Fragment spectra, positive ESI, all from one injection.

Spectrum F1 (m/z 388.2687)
81.0699 (rel. int. 15) <C6H9+>, 95.0855 (rel. int. 19) <C7H11+>, 111.0441 (rel. int. 14) <C6H7O2+>, 121.1012 (rel. int. 11) <C9H13+>, 125.0599 (rel. int. 12) <C7H9O2+>, 163.1480 (rel. int. 13) <C12H19+>, 195.1744 (rel. int. 11) <C13H23O+>, 215.1794 (rel. int. 10), 233.1902 (rel. int. 12), 257.1900 (rel. int. 18) <C18H25O+>, 275.2006 (rel. int. 100) <C18H27O2+>, 276.2041 (rel. int. 19), 293.2112 (rel. int. 63) <C18H29O3+ loss of C2H9NO3>, 311.2216 (rel. int. 55) <C18H31O4+ loss of C2H7NO2>
C20H38NO6+; most likely C20H34O6 as [M+NH4]+. No structure assigned. Retention time: 6.4 min.

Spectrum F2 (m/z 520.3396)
60.0810 (rel. int. 5) <C3H10N+>, 86.0964 (rel. int. 17) <C5H12N+>, 104.1070 (rel. int. 85) <C5H14NO+>, 105.1103 (rel. int. 3), 124.9998 (rel. int. 5) <C2H6O4P+>, 184.0733 (rel. int. 100) <C5H15NO4P+>, 185.0769 (rel. int. 4), 502.3295 (rel. int. 7) <C26H49NO6P+ loss of H2O>, 520.3400 (rel. int. 24) <precursor>
Level 3: LPC 18:2 | C26H50NO7P | [M+H]+. Retention time: 6.4 min.

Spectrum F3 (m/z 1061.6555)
86.0964 (rel. int. 14) <C5H12N+>, 104.1069 (rel. int. 100) <C5H14NO+>, 105.1102 (rel. int. 4), 146.9817 (rel. int. 16) <C2H5NaO4P+>, 337.2735 (rel. int. 4), 483.2480 (rel. int. 55), 484.2512 (rel. int. 10), 542.3217 (rel. int. 53), 543.3249 (rel. int. 11), 1061.6544 (rel. int. 4) <precursor>
The ion is C52H100N2NaO14P2+. Retention time: 6.4 min.

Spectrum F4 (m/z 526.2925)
62.0603 (rel. int. 76) <C2H8NO+>, 67.0544 (rel. int. 23) <C5H7+>, 79.0543 (rel. int. 21) <C6H7+>, 81.0699 (rel. int. 19) <C6H9+>, 91.0542 (rel. int. 21) <C7H7+>, 93.0699 (rel. int. 25) <C7H9+>, 95.0856 (rel. int. 14) <C7H11+>, 98.9842 (rel. int. 15) <H4O4P+>, 105.0699 (rel. int. 16) <C8H9+>, 119.0856 (rel. int. 16) <C9H11+>, 131.0856 (rel. int. 16) <C10H11+>, 354.2791 (rel. int. 13) <C24H36NO+>, 385.2737 (rel. int. 100) <C25H37O3+>, 386.2773 (rel. int. 25)
Fragments are those of a lysophosphatidylethanolamine. Mass fits LPE 22:6, C27H44NO7P, as [M+H]+. Retention time: 6.4 min.

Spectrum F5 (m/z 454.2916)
57.0338 (rel. int. 4), 57.0702 (rel. int. 11) <C4H9+>, 69.0700 (rel. int. 3), 71.0856 (rel. int. 11) <C5H11+>, 81.0699 (rel. int. 5) <C6H9+>, 83.0855 (rel. int. 5) <C6H11+>, 85.1012 (rel. int. 8) <C6H13+>, 95.0856 (rel. int. 7) <C7H11+>, 97.1013 (rel. int. 3), 109.1012 (rel. int. 5) <C8H13+>, 257.2473 (rel. int. 3), 313.2737 (rel. int. 100) <C19H37O3+>, 314.2771 (rel. int. 19), 454.2870 (rel. int. 7)
Lipid: LPE 16:0 (C21H44NO7P, [M+H]+). Branching and the place of the chain on the backbone are not determined. Retention time: 6.4 min.

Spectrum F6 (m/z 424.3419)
55.0546 (rel. int. 3), 60.0811 (rel. int. 16) <C3H10N+>, 69.0700 (rel. int. 8) <C5H9+>, 81.0700 (rel. int. 3), 83.0856 (rel. int. 6) <C6H11+>, 85.0284 (rel. int. 100) <C4H5O2+>, 86.0317 (rel. int. 3), 95.0856 (rel. int. 3), 97.1013 (rel. int. 4) <C7H13+>, 144.1020 (rel. int. 3), 184.0734 (rel. int. 4), 424.3421 (rel. int. 74) <precursor>
The ion is C25H46NO4+. Retention time: 6.4 min.

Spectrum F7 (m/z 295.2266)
67.0544 (rel. int. 15) <C5H7+>, 71.0856 (rel. int. 18) <C5H11+>, 81.0699 (rel. int. 16) <C6H9+>, 93.0699 (rel. int. 13) <C7H9+>, 95.0855 (rel. int. 15) <C7H11+>, 99.0805 (rel. int. 19) <C6H11O+>, 107.0855 (rel. int. 11) <C8H11+>, 109.1012 (rel. int. 11) <C8H13+>, 121.1012 (rel. int. 11) <C9H13+>, 135.1168 (rel. int. 8) <C10H15+>, 151.1117 (rel. int. 13) <C10H15O+>, 277.2162 (rel. int. 76) <C18H29O2+ loss of H2O>, 278.2196 (rel. int. 14), 295.2267 (rel. int. 100) <precursor>
The ion is C18H31O3+. Retention time: 6.4 min.

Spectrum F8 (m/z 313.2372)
67.0544 (rel. int. 22) <C5H7+>, 69.0700 (rel. int. 29) <C5H9+>, 71.0856 (rel. int. 21) <C5H11+>, 81.0699 (rel. int. 25) <C6H9+>, 95.0856 (rel. int. 31) <C7H11+>, 99.0805 (rel. int. 27) <C6H11O+>, 113.0961 (rel. int. 32) <C7H13O+>, 121.1012 (rel. int. 32) <C9H13+>, 139.1118 (rel. int. 35) <C9H15O+>, 141.1274 (rel. int. 22), 185.1175 (rel. int. 19), 277.2164 (rel. int. 71) <C18H29O2+ loss of 2 H2O>, 295.2269 (rel. int. 100) <C18H31O3+ loss of H2O>, 296.2302 (rel. int. 20)
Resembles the [M+H-H2O]+ spectrum of FA 18:1;O2 (m/z 297.2424); the precursor differs by +O. Ion formula C18H33O4+. Most simply an extra oxygen (hydroxylated or oxidized form), position undetermined. Treat the relationship as a lead only. Retention time: 6.5 min.

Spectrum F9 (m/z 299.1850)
67.0544 (rel. int. 32) <C5H7+>, 69.0700 (rel. int. 17) <C5H9+>, 71.0492 (rel. int. 15) <C4H7O+>, 81.0699 (rel. int. 82) <C6H9+>, 85.0648 (rel. int. 33) <C5H9O+>, 95.0856 (rel. int. 81) <C7H11+>, 119.0856 (rel. int. 10) <C9H11+>, 121.1012 (rel. int. 9) <C9H13+>, 123.1168 (rel. int. 12) <C9H15+>, 147.1169 (rel. int. 32) <C11H15+>, 165.1275 (rel. int. 23) <C11H17O+>, 183.1381 (rel. int. 13) <C11H19O2+>, 201.1486 (rel. int. 11) <C11H21O3+ loss of C5H6O2>, 299.1853 (rel. int. 100) <precursor>
The ion is C16H27O5+. Retention time: 6.5 min.

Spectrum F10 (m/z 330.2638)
67.0544 (rel. int. 39) <C5H7+>, 69.0336 (rel. int. 37) <C4H5O+>, 69.0700 (rel. int. 45) <C5H9+>, 81.0699 (rel. int. 57) <C6H9+>, 85.1012 (rel. int. 49) <C6H13+>, 93.0700 (rel. int. 43) <C7H9+>, 95.0856 (rel. int. 100) <C7H11+>, 99.0805 (rel. int. 38) <C6H11O+>, 113.0961 (rel. int. 77) <C7H13O+>, 121.1012 (rel. int. 85) <C9H13+>, 139.1118 (rel. int. 44) <C9H15O+>, 147.1169 (rel. int. 37) <C11H15+>, 277.2163 (rel. int. 72) <C18H29O2+ loss of 2 H2O + NH3>, 295.2266 (rel. int. 71) <C18H31O3+ loss of H2O + NH3>
The ion is C18H36NO4+. Retention time: 6.5 min.

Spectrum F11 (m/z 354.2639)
60.0447 (rel. int. 7) <C2H6NO+>, 67.0544 (rel. int. 5) <C5H7+>, 71.0856 (rel. int. 4) <C5H11+>, 81.0699 (rel. int. 6) <C6H9+>, 93.0699 (rel. int. 4) <C7H9+>, 95.0855 (rel. int. 7) <C7H11+>, 99.0805 (rel. int. 4) <C6H11O+>, 121.1012 (rel. int. 5) <C9H13+>, 139.1118 (rel. int. 5) <C9H15O+>, 276.2323 (rel. int. 4) <C18H30NO+ loss of C2H6O3>, 277.2155 (rel. int. 7) <C18H29O2+ loss of C2H7NO2>, 294.2428 (rel. int. 15) <C18H32NO2+ loss of C2H4O2>, 295.2227 (rel. int. 5), 354.2639 (rel. int. 100) <precursor>
The ion is C20H36NO4+. Retention time: 6.5 min.

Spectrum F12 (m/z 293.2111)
81.0700 (rel. int. 23) <C6H9+>, 93.0699 (rel. int. 24) <C7H9+>, 95.0856 (rel. int. 33) <C7H11+>, 101.0234 (rel. int. 39) <C4H5O3+>, 107.0856 (rel. int. 21) <C8H11+>, 109.1013 (rel. int. 15) <C8H13+>, 111.0441 (rel. int. 61) <C6H7O2+>, 121.1012 (rel. int. 22) <C9H13+>, 177.1639 (rel. int. 40) <C13H21+>, 215.1796 (rel. int. 27) <C16H23+ loss of C2H6O3>, 257.1902 (rel. int. 16) <C18H25O+ loss of 2 H2O>, 275.2007 (rel. int. 100) <C18H27O2+ loss of H2O>, 276.2042 (rel. int. 19), 293.2112 (rel. int. 79) <precursor>
The ion is C18H29O3+. Retention time: 6.5 min.

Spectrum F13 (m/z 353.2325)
69.0700 (rel. int. 15) <C5H9+>, 81.0699 (rel. int. 16) <C6H9+>, 93.0699 (rel. int. 13) <C7H9+>, 95.0856 (rel. int. 22) <C7H11+>, 101.0234 (rel. int. 17) <C4H5O3+>, 135.0805 (rel. int. 19) <C9H11O+>, 149.0960 (rel. int. 14) <C10H13O+>, 163.0753 (rel. int. 37) <C10H11O2+>, 184.0734 (rel. int. 26) <C9H12O4+•>, 264.2689 (rel. int. 14), 275.2007 (rel. int. 100) <C18H27O2+ loss of C2H6O3>, 276.2039 (rel. int. 17), 293.2111 (rel. int. 33) <C18H29O3+ loss of C2H4O2>, 294.2431 (rel. int. 17)
The ion is C20H33O5+. Retention time: 6.5 min.

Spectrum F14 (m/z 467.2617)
57.0702 (rel. int. 7) <C4H9+>, 59.0494 (rel. int. 54) <C3H7O+>, 103.0755 (rel. int. 6) <C5H11O2+>, 115.1118 (rel. int. 7) <C7H15O+>, 159.0651 (rel. int. 10) <C7H11O4+>, 173.1537 (rel. int. 6) <C10H21O2+>, 184.0733 (rel. int. 6) <C9H12O4+•>, 291.1951 (rel. int. 7) <C18H27O3+>, 309.2051 (rel. int. 5) <C18H29O4+>, 351.2144 (rel. int. 4) <C18H32NaO5+>, 367.1408 (rel. int. 5), 407.2405 (rel. int. 35) <C21H36NaO6+ loss of C2H4O2>, 408.2440 (rel. int. 7), 467.2610 (rel. int. 100) <precursor>
C23H40NaO8+; most likely C23H40O8 as [M+Na]+. No structure assigned. Retention time: 6.5 min.

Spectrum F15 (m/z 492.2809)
57.0338 (rel. int. 5) <C3H5O+>, 95.0856 (rel. int. 5) <C7H11+>, 97.1013 (rel. int. 4), 109.1012 (rel. int. 5) <C8H13+>, 159.0652 (rel. int. 100) <C7H11O4+>, 160.0686 (rel. int. 6), 175.1482 (rel. int. 17) <C13H19+>, 193.1588 (rel. int. 16) <C13H21O+>, 221.1537 (rel. int. 6) <C14H21O2+>, 257.1748 (rel. int. 15) <C14H25O4+>, 295.1905 (rel. int. 8) <C17H27O4+>, 355.2116 (rel. int. 13) <C19H31O6+>, 397.2220 (rel. int. 7) <C21H33O7+ loss of C2H9NO3>, 415.2324 (rel. int. 17) <C21H35O8+ loss of C2H7NO2>
C23H42NO10+; most likely C23H38O10 as [M+NH4]+. No structure assigned. Retention time: 6.5 min.

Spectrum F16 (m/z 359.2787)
55.0546 (rel. int. 20) <C4H7+>, 57.0702 (rel. int. 28) <C4H9+>, 69.0700 (rel. int. 64) <C5H9+>, 81.0699 (rel. int. 33) <C6H9+>, 83.0855 (rel. int. 74) <C6H11+>, 95.0856 (rel. int. 36) <C7H11+>, 97.1013 (rel. int. 100) <C7H13+>, 109.1012 (rel. int. 30) <C8H13+>, 111.1169 (rel. int. 63) <C8H15+>, 125.1325 (rel. int. 27) <C9H17+>, 147.1169 (rel. int. 19) <C11H15+>, 149.1326 (rel. int. 22) <C11H17+>, 245.2265 (rel. int. 57) <C18H29+>, 263.2370 (rel. int. 95) <C18H31O+ loss of C2H8O4>
C20H39O5+; most likely C20H38O5 as [M+H]+. No structure assigned. Retention time: 6.5 min.

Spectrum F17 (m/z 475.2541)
57.0338 (rel. int. 6) <C3H5O+>, 95.0855 (rel. int. 7) <C7H11+>, 97.1012 (rel. int. 5) <C7H13+>, 109.1013 (rel. int. 7) <C8H13+>, 117.0546 (rel. int. 5) <C5H9O3+>, 159.0652 (rel. int. 100) <C7H11O4+>, 160.0687 (rel. int. 7), 175.1481 (rel. int. 19) <C13H19+>, 193.1588 (rel. int. 15) <C13H21O+>, 257.1746 (rel. int. 8) <C14H25O4+>, 295.1901 (rel. int. 7) <C17H27O4+>, 355.2117 (rel. int. 10) <C19H31O6+>, 415.2302 (rel. int. 9), 433.2324 (rel. int. 14)
The ion is C23H39O10+. Another ion of the same compound would help confirm this. Retention time: 6.5 min.

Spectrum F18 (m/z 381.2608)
57.0702 (rel. int. 5) <C4H9+>, 59.0494 (rel. int. 6) <C3H7O+>, 67.0543 (rel. int. 3) <C5H7+>, 69.0700 (rel. int. 6) <C5H9+>, 81.0699 (rel. int. 7) <C6H9+>, 83.0856 (rel. int. 8) <C6H11+>, 89.0597 (rel. int. 6), 95.0855 (rel. int. 8) <C7H11+>, 97.1012 (rel. int. 5) <C7H13+>, 109.1012 (rel. int. 5) <C8H13+>, 135.1169 (rel. int. 4) <C10H15+>, 264.2684 (rel. int. 5), 321.2400 (rel. int. 18) <C18H34NaO3+ loss of C2H4O2>, 381.2606 (rel. int. 100) <precursor>
C20H38NaO5+; most likely C20H38O5 as [M+Na]+. No structure assigned. Retention time: 6.5 min.

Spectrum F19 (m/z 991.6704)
86.0964 (rel. int. 13) <C5H12N+>, 104.1069 (rel. int. 88) <C5H14NO+>, 105.1102 (rel. int. 3), 124.9998 (rel. int. 4), 184.0732 (rel. int. 100) <C5H15NO4P+>, 185.0767 (rel. int. 3), 313.2736 (rel. int. 2), 478.3290 (rel. int. 10) <C24H49NO6P+>, 496.3395 (rel. int. 65) <C24H51NO7P+>, 497.3430 (rel. int. 12), 991.6708 (rel. int. 7) <precursor>
The ion is C48H101N2O14P2+. Class: Glycerophospholipids. Retention time: 6.6 min.

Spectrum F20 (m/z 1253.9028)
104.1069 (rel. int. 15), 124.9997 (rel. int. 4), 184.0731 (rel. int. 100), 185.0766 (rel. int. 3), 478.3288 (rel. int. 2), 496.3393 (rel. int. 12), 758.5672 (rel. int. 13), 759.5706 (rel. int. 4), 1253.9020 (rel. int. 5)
Unassigned. Retention time: 6.6 min.

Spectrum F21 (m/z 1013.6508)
86.0963 (rel. int. 13) <C5H12N+>, 104.1069 (rel. int. 100) <C5H14NO+>, 105.1102 (rel. int. 4), 146.9816 (rel. int. 14) <C2H5NaO4P+>, 313.2734 (rel. int. 7), 459.2477 (rel. int. 55), 460.2513 (rel. int. 9), 518.3213 (rel. int. 55) <C24H50NNaO7P+>, 519.3246 (rel. int. 10), 1013.6520 (rel. int. 5) <precursor>
The ion is C48H100N2NaO14P2+. Class: Glycerophospholipids. Retention time: 6.6 min.

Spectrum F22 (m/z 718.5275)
55.0545 (rel. int. 15) <C4H7+>, 57.0702 (rel. int. 28) <C4H9+>, 59.0494 (rel. int. 100) <C3H7O+>, 87.0804 (rel. int. 17) <C5H11O+>, 89.0596 (rel. int. 74) <C4H9O2+>, 101.0961 (rel. int. 38) <C6H13O+>, 103.0753 (rel. int. 42) <C5H11O2+>, 115.1117 (rel. int. 17) <C7H15O+>, 131.1066 (rel. int. 15) <C7H15O2+>, 145.1222 (rel. int. 34) <C8H17O2+>, 147.1015 (rel. int. 12) <C7H15O3+>, 159.1379 (rel. int. 64) <C9H19O2+>, 184.0733 (rel. int. 26) <C9H12O4+•>, 203.1641 (rel. int. 24) <C11H23O3+>
C35H76NO13+; most likely C35H72O13 as [M+NH4]+. No structure assigned. Retention time: 6.6 min.

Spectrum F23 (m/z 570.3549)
60.0810 (rel. int. 5) <C3H10N+>, 86.0964 (rel. int. 19) <C5H12N+>, 104.1070 (rel. int. 94) <C5H14NO+>, 105.1103 (rel. int. 5), 124.9998 (rel. int. 6) <C2H6O4P+>, 146.9818 (rel. int. 3), 184.0733 (rel. int. 100) <C5H15NO4P+>, 185.0770 (rel. int. 4), 510.2676 (rel. int. 5), 552.3455 (rel. int. 6) <C30H51NO6P+ loss of H2O>, 570.3552 (rel. int. 22) <precursor>
C30H53NO7P+; most likely C30H52NO7P as [M+H]+. No structure assigned. Retention time: 6.6 min.

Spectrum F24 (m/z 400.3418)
60.0811 (rel. int. 12) <C3H10N+>, 85.0284 (rel. int. 100) <C4H5O2+>, 86.0317 (rel. int. 3), 144.1020 (rel. int. 3), 184.0732 (rel. int. 3), 239.2370 (rel. int. 2), 341.2685 (rel. int. 6) <C20H37O4+ loss of C3H9N>, 400.3422 (rel. int. 59) <precursor>
The ion is C23H46NO4+. Retention time: 6.6 min.

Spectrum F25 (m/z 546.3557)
60.0810 (rel. int. 6) <C3H10N+>, 86.0963 (rel. int. 20) <C5H12N+>, 104.1069 (rel. int. 96) <C5H14NO+>, 105.1102 (rel. int. 4), 124.9997 (rel. int. 7) <C2H6O4P+>, 184.0732 (rel. int. 100) <C5H15NO4P+>, 185.0767 (rel. int. 4), 528.3450 (rel. int. 5) <C28H51NO6P+ loss of H2O>, 546.3556 (rel. int. 19) <precursor>
[M+H]+ of LPC 20:3, C28H52NO7P (rule-based lipid annotation). The chain is known only by its carbons and double bonds. Retention time: 6.6 min.

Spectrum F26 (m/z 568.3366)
86.0964 (rel. int. 16) <C5H12N+>, 89.0597 (rel. int. 2), 104.1070 (rel. int. 100) <C5H14NO+>, 105.1103 (rel. int. 4), 146.9817 (rel. int. 19) <C2H5NaO4P+>, 184.0734 (rel. int. 3), 363.2891 (rel. int. 3), 509.2639 (rel. int. 47) <C25H43NaO7P+ loss of C3H9N>, 510.2673 (rel. int. 11), 568.3377 (rel. int. 19) <precursor>
C28H52NNaO7P+; most likely C28H52NO7P as [M+Na]+. No structure assigned. Class: Glycerophospholipids. Retention time: 6.6 min.

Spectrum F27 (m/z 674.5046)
55.0546 (rel. int. 12) <C4H7+>, 57.0702 (rel. int. 24) <C4H9+>, 59.0494 (rel. int. 100) <C3H7O+>, 83.0855 (rel. int. 8) <C6H11+>, 87.0804 (rel. int. 16) <C5H11O+>, 89.0597 (rel. int. 54) <C4H9O2+>, 101.0961 (rel. int. 31) <C6H13O+>, 103.0753 (rel. int. 41) <C5H11O2+>, 115.1117 (rel. int. 16) <C7H15O+>, 131.1067 (rel. int. 12) <C7H15O2+>, 145.1223 (rel. int. 25) <C8H17O2+>, 147.1016 (rel. int. 9) <C7H15O3+>, 159.1379 (rel. int. 54) <C9H19O2+>, 203.1642 (rel. int. 18) <C11H23O3+>
C33H72NO12+; most likely C33H68O12 as [M+NH4]+. No structure assigned. Retention time: 6.6 min.

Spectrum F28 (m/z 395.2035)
59.0494 (rel. int. 1), 67.0544 (rel. int. 1), 81.0699 (rel. int. 2) <C6H9+>, 95.0855 (rel. int. 3) <C7H11+>, 109.1012 (rel. int. 1) <C8H13+>, 159.0652 (rel. int. 2) <C7H11O4+>, 161.1326 (rel. int. 2) <C12H17+>, 181.0475 (rel. int. 1) <C7H10NaO4+>, 237.1462 (rel. int. 18) <C12H22NaO3+>, 238.1495 (rel. int. 2), 313.2009 (rel. int. 6) <C17H29O5+ loss of C2H3NaO2>, 335.1829 (rel. int. 30) <C17H28NaO5+ loss of C2H4O2>, 336.1862 (rel. int. 5), 395.2038 (rel. int. 100) <precursor>
C19H32NaO7+; most likely C19H32O7 as [M+Na]+. No structure assigned. Retention time: 6.6 min.

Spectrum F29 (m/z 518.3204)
86.0964 (rel. int. 16) <C5H12N+>, 89.0597 (rel. int. 2), 104.1070 (rel. int. 100) <C5H14NO+>, 105.1104 (rel. int. 4), 146.9818 (rel. int. 19) <C2H5NaO4P+>, 159.0653 (rel. int. 4), 313.2738 (rel. int. 10) <C19H37O3+>, 459.2483 (rel. int. 55) <C21H41NaO7P+ loss of C3H9N>, 460.2518 (rel. int. 11), 518.3220 (rel. int. 27) <precursor>
Lipid LPC 16:0 (C24H50NO7P, [M+Na]+), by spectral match. Retention time: 6.7 min.

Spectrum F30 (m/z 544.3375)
59.0494 (rel. int. 2), 86.0964 (rel. int. 17) <C5H12N+>, 104.1070 (rel. int. 100) <C5H14NO+>, 105.1103 (rel. int. 4), 146.9817 (rel. int. 20) <C2H5NaO4P+>, 339.2893 (rel. int. 6) <C21H39O3+>, 485.2639 (rel. int. 41) <C23H43NaO7P+ loss of C3H9N>, 486.2673 (rel. int. 9), 544.3378 (rel. int. 19) <precursor>
LPC 18:1, C26H52NO7P, [M+Na]+ (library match). Retention time: 6.7 min.

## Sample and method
Species: Baboon
Instrument: Q Exactive
Preparation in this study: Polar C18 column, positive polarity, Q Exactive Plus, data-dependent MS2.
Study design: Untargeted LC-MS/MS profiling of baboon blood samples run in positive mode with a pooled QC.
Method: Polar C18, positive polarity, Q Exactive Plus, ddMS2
Material: blood
Title: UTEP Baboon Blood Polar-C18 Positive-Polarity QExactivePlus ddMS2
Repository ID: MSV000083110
